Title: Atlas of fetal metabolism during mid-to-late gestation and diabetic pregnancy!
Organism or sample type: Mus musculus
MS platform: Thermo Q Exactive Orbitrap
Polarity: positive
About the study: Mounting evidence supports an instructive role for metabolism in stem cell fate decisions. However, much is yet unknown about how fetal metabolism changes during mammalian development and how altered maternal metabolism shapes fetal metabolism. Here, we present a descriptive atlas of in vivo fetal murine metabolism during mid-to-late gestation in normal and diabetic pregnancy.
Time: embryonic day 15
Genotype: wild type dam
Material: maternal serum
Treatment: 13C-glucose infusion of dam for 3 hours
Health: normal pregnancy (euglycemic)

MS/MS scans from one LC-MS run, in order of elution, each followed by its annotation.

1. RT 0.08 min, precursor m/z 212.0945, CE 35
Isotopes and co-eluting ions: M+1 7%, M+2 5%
212.0946, 100 = C7H18NO4S+ (precursor) | 90.0917, 8 = C4H12NO+ | 123.0110, 6 = C3H7O3S+ | 168.0686, 4 = C5H14NO3S+ | 72.0813, 2 = C4H10N+ | 58.0659, 1 = C3H8N+ | 141.0212, 1 = C3H9O4S+
ID: The ion is C7H18NO4S+. Class: Organic sulfonic acids and derivatives.

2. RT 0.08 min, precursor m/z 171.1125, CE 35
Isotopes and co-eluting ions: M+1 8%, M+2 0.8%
171.1124, 100 = C8H15N2O2+ (precursor) | 125.1072, 28 = C7H13N2+ | 89.0713, 10 = C3H9N2O+ | 126.0913, 8 = C7H12NO+ | 114.0914, 7 = C6H12NO+ | 154.0861, 6 = C8H12NO2+ | 72.0450, 6 = C3H6NO+ | 142.0862, 5 = C7H12NO2+ | 153.1019, 3 = C8H13N2O+ | 83.0860, 2 = C6H11+ |
108.0808, 2 = C7H10N+ | 143.1172, 1 | 97.0648, 1 | 100.1123, 1
ID: The ion is C8H15N2O2+.
Possible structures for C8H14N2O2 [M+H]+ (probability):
0.10 1,5-diazecane-2,6-dione, O=C1CCCCNC(=O)CCN1
0.90 other

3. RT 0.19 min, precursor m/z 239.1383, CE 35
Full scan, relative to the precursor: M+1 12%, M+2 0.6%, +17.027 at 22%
193.1333, 100 = C11H17N2O+ | 239.1387, 34 = C12H19N2O3+ (precursor) | 212.1279, 22 = C11H18NO3+ | 165.1387, 16 = C10H17N2+ | 221.1283, 14 = C12H17N2O2+ | 176.1067, 14 = C11H14NO+ | 194.0849, 10 | 164.1068, 8 = C10H14NO+ | 166.1225, 7 = C10H16NO+ | 56.0502, 6 = C3H6N+ |
148.1122, 6 = C10H14N+ | 194.1181, 5 = C11H16NO2+ | 84.0810, 2 | 149.0965, 2
ID: The ion is C12H19N2O3+. Class: Carboxylic acids and derivatives.

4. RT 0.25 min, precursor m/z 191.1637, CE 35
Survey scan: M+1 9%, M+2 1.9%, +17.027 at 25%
59.0498, 100 = C3H7O+ | 108.9047, 26 | 57.0706, 24 = C4H9+ | 117.0738, 18 | 65.9967, 8 | 53.9796, 7
ID: Ion C10H23O3+, likely [M+H]+ of C10H22O3; structure open.
Possible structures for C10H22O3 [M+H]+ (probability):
0.19 1-(1-butoxypropan-2-yloxy)propan-2-ol, CCCCOCC(C)OCC(C)O
0.03 2-(2-butoxypropoxy)propan-1-ol, CCCCOC(C)COC(C)CO
0.78 other

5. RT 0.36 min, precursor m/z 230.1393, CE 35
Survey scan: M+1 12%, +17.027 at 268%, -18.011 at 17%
230.1398, 100 = C12H16N5+ (precursor) | 148.0865, 9 = C8H10N3+ | 124.0869, 6 = C6H10N3+ | 149.0827, 2 = C7H9N4+ | 189.1133, 2 = C10H13N4+ | 84.8673, 2 | 118.9146, 2
ID: The ion is C12H16N5+. Class: Diazines.

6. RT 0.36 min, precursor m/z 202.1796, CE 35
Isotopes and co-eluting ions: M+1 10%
202.1799, 100 = C11H24NO2+ (precursor) | 102.0916, 42 = C5H12NO+ | 62.0606, 12 = C2H8NO+ | 98.9674, 3 | 106.9636, 3 | 139.0754, 3 | 53.9058, 2
ID: The ion is C11H24NO2+.
Possible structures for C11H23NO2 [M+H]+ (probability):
0.12 4-Hydroxy-1-(2-hydroxyethyl)-2,2,6,6-tetramethylpiperidine, CC1(C)CC(O)CC(C)(C)N1CCO
0.88 other

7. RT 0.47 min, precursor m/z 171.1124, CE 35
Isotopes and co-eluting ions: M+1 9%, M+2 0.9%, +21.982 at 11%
171.1125, 100 = C8H15N2O2+ (precursor) | 125.1073, 29 = C7H13N2+ | 89.0714, 10 = C3H9N2O+ | 126.0913, 7 = C7H12NO+ | 154.0858, 7 = C8H12NO2+ | 72.0450, 7 = C3H6NO+ | 114.0915, 5 = C6H12NO+ | 142.0862, 5 = C7H12NO2+ | 153.1024, 2 = C8H13N2O+ | 108.0811, 2 = C7H10N+ |
83.0858, 2 = C6H11+ | 100.1125, 1
ID: The ion is C8H15N2O2+.
Possible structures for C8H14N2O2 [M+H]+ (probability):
0.10 1,5-diazecane-2,6-dione, O=C1CCCCNC(=O)CCN1
0.90 other

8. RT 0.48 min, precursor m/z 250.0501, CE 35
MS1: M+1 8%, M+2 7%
160.9672, 100 = C3H6KO3S+ | 250.0509, 68 = C7H17KNO4S+ (precursor) | 200.0041, 42 | 112.8862, 29
ID: The ion is C7H17KNO4S+. This ion alone may not settle the call.

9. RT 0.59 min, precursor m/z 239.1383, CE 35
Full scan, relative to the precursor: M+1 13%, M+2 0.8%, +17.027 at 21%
193.1333, 100 = C11H17N2O+ | 239.1387, 29 = C12H19N2O3+ (precursor) | 212.1276, 22 = C11H18NO3+ | 221.1277, 14 = C12H17N2O2+ | 176.1069, 13 = C11H14NO+ | 165.1383, 13 = C10H17N2+ | 166.1225, 7 = C10H16NO+ | 148.1114, 6 = C10H14N+ | 164.1065, 5 = C10H14NO+ | 194.1171, 5 = C11H16NO2+ |
56.0502, 5 = C3H6N+ | 194.0841, 3 | 149.0953, 2 | 110.0599, 2
ID: The ion is C12H19N2O3+. Class: Carboxylic acids and derivatives.
Possible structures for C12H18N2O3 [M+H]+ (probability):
0.04 O=C(O)C1C2CNCC(C2)C2CCCC(=O)N21
0.04 2-amino-6-(2-formyl-5-methylpyrrol-1-yl)hexanoic acid, Cc1ccc(C=O)n1CCCCC(N)C(=O)O (in silico)
0.03 O=C(O)C1CC2(CN1)CC1(CCCC1)NC2=O
0.89 other

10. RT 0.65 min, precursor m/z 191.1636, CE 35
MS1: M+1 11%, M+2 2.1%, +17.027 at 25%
59.0498, 100 = C3H7O+ | 108.9047, 24 | 57.0706, 21 = C4H9+ | 117.0742, 18 | 116.0708, 12 | 186.0372, 9 | 89.9904, 9
ID: Ion C10H23O3+, likely [M+H]+ of C10H22O3; structure open. Class: Organooxygen compounds.
Possible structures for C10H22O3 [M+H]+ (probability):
0.19 1-(1-butoxypropan-2-yloxy)propan-2-ol, CCCCOCC(C)OCC(C)O
0.03 2-(2-butoxypropoxy)propan-1-ol, CCCCOC(C)COC(C)CO
0.78 other

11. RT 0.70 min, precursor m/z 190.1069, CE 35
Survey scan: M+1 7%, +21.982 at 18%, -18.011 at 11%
116.0707, 100 = C5H10NO2+ | 98.0603, 36 = C5H8NO+ | 190.1073, 24 = C8H16NO4+ (precursor) | 149.0227, 17 | 127.0749, 4 = C7H11O2+ | 100.0762, 3
ID: The ion is C8H16NO4+. Class: Carboxylic acids and derivatives.

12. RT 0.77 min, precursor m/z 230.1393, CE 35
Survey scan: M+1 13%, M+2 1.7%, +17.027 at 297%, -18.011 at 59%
230.1397, 100 = C12H16N5+ (precursor) | 124.0869, 8 = C6H10N3+ | 148.0866, 5 = C8H10N3+ | 189.1134, 3 = C10H13N4+ | 208.1542, 2 | 68.9388, 2 | 107.0604, 2 = C6H7N2+ | 69.0037, 2
ID: The ion is C12H16N5+.

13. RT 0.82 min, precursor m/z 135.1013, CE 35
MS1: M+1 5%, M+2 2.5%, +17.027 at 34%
73.0653, 100 = C4H9O+ | 88.0582, 58 | 89.0602, 33 = C4H9O2+ | 73.0619, 19
ID: Ion C6H15O3+, likely [M+H]+ of C6H14O3; structure open. Class: Organooxygen compounds.
Possible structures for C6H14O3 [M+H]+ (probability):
0.40 2-(2-Ethoxyethoxy)ethanol, CCOCCOCCO
0.60 other

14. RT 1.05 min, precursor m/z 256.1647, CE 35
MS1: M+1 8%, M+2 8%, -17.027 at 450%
193.1332, 100 = C11H17N2O+ | 239.1387, 66 = C12H19N2O3+ | 212.0328, 18 | 212.1286, 10 = C11H18NO3+ | 221.1292, 7 = C12H17N2O2+ | 165.1387, 6 = C10H17N2+ | 166.9750, 5 | 89.0601, 4 | 176.1080, 4 | 225.8281, 3
ID: Ion C12H22N3O3+, likely [M+NH4]+ of C12H18N2O3; structure open.

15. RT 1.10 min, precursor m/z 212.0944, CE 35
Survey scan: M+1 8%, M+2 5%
212.0947, 100 = C7H18NO4S+ (precursor) | 90.0918, 7 = C4H12NO+ | 123.0111, 5 = C3H7O3S+ | 168.0686, 3 = C5H14NO3S+ | 72.0813, 2 = C4H10N+ | 58.0659, 1 = C3H8N+
ID: The ion is C7H18NO4S+.

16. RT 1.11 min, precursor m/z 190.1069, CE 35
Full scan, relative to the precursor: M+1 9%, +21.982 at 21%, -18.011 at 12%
116.0707, 100 = C5H10NO2+ | 98.0602, 33 = C5H8NO+ | 190.1084, 14 = C8H16NO4+ (precursor) | 149.0228, 13 | 172.0955, 3 | 70.0655, 2
ID: The ion is C8H16NO4+. Class: Carboxylic acids and derivatives.

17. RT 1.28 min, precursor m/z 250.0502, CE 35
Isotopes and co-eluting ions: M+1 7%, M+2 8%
160.9674, 100 = C3H6KO3S+ | 250.0507, 69 = C7H17KNO4S+ (precursor) | 80.0429, 26 | 50.9130, 22
ID: The ion is C7H17KNO4S+. This ion alone may not settle the call.

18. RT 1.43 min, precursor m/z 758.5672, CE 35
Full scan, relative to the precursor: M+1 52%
184.0731, 100 = C5H15NO4P+ | 86.0968, 9 = C5H12N+ | 124.9998, 4 = C2H6O4P+ | 184.1002, 2 | 184.1381, 2 | 60.0815, 1 | 184.0379, 1
ID: Lipid: PC 34:2 (C42H80NO8P, [M+H]+).

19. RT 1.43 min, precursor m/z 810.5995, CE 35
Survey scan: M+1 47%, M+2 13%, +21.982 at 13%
184.0731, 100 = C5H15NO4P+ | 86.0968, 10 = C5H12N+ | 124.9998, 5 = C2H6O4P+ | 184.0461, 1 | 184.0079, 1 | 185.0767, 1 | 184.1080, 1 | 60.0815, 1 | 184.1465, 1
ID: phosphatidylcholine; PC 38:4; C46H84NO8P; [M+H]+.

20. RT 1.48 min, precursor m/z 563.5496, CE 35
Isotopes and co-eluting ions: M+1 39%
97.1015, 100 = C7H13+ | 83.0860, 95 = C6H11+ | 135.1166, 66 = C10H15+ | 247.2417, 64 = C18H31+ | 69.0705, 64 = C5H9+ | 111.1169, 61 = C8H15+ | 95.0858, 59 = C7H11+ | 282.2786, 56 = C18H36NO+ | 121.1011, 50 = C9H13+ | 149.1322, 48 = C11H17+ |
81.0703, 47 = C6H9+ | 114.0915, 46 = C6H12NO+ | 109.1013, 46 = C8H13+ | 265.2520, 40 = C18H33O+
ID: The ion is C36H71N2O2+. Class: Fatty Acyls.
